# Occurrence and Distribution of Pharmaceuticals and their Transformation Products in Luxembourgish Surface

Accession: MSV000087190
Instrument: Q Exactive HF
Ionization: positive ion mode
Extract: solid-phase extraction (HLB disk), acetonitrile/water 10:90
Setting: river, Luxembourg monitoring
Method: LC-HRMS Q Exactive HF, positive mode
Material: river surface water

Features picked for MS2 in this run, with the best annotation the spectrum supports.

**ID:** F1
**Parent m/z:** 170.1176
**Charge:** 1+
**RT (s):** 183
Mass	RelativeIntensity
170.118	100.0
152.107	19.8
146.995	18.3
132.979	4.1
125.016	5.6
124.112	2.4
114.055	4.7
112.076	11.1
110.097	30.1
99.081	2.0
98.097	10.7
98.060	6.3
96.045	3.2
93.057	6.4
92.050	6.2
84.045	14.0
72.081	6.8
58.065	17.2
Ion formula C9H16NO2+; adduct and structure open. Confidence 0.98.
Assigned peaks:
- 58.065 = C3H8N+
- 72.081 = C4H10N+
- 84.045 = C4H6NO+
- 92.050 = C6H6N+
- 93.057 = C6H7N+•
- 96.045 = C5H6NO+
- 98.060 = C5H8NO+
- 98.097 = C6H12N+
- 99.081 = C6H11O+
- 110.097 = C7H12N+
- 112.076 = C6H10NO+
- 114.055 = C5H8NO2+
- 124.112 = C8H14N+
- 152.107 = C9H14NO+
- 170.118 = precursor

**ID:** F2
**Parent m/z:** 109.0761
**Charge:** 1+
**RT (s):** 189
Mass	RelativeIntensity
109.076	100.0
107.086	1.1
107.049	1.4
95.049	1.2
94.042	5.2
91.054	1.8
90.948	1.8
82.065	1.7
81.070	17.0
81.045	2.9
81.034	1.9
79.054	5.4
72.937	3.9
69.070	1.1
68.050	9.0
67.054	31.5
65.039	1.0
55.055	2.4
Ion formula C6H9N2+; adduct and structure open. Confidence 1.00.
Assigned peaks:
- 55.055 = C4H7+
- 67.054 = C5H7+
- 68.050 = C4H6N+
- 81.045 = C4H5N2+
- 82.065 = C5H8N+
- 109.076 = precursor

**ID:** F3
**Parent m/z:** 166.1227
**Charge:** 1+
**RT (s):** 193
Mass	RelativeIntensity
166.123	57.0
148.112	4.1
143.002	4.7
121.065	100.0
Ion formula C10H16NO+; adduct and structure open. Confidence 1.00.
Assigned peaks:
- 121.065 = C8H9O+
- 148.112 = C10H14N+
- 166.123 = precursor

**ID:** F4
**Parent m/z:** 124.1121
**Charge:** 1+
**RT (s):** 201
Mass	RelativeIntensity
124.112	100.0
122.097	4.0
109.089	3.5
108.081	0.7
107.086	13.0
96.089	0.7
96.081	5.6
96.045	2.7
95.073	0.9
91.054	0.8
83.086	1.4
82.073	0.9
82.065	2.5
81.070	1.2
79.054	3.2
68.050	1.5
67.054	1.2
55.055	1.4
Ion formula C8H14N+; adduct and structure open. Confidence 1.00.
Assigned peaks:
- 55.055 = C4H7+
- 67.054 = C5H7+
- 68.050 = C4H6N+
- 79.054 = C6H7+
- 81.070 = C6H9+
- 82.065 = C5H8N+
- 83.086 = C6H11+
- 96.081 = C6H10N+
- 107.086 = C8H11+
- 108.081 = C7H10N+
- 124.112 = precursor

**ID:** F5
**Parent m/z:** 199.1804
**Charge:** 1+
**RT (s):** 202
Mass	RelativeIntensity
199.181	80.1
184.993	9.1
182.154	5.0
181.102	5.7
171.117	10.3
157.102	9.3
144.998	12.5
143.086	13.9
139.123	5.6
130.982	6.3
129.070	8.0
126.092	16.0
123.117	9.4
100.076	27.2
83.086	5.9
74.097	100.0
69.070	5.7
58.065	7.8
Likely formula C11H22N2O ([M+H]+, ion C11H23N2O+). Confidence 0.94.
Assigned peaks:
- 58.065 = C3H8N+
- 69.070 = C5H9+
- 74.097 = C4H12N+
- 83.086 = C6H11+
- 100.076 = C5H10NO+
- 123.117 = C9H15+
- 126.092 = C7H12NO+
- 139.123 = C8H15N2+
- 182.154 = C11H20NO+
- 199.181 = precursor
Chance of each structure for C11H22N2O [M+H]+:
- 0.27 3-cyclohexyl-1,1-diethylurea, CCN(CC)C(=O)NC1CCCCC1
- 0.73 other
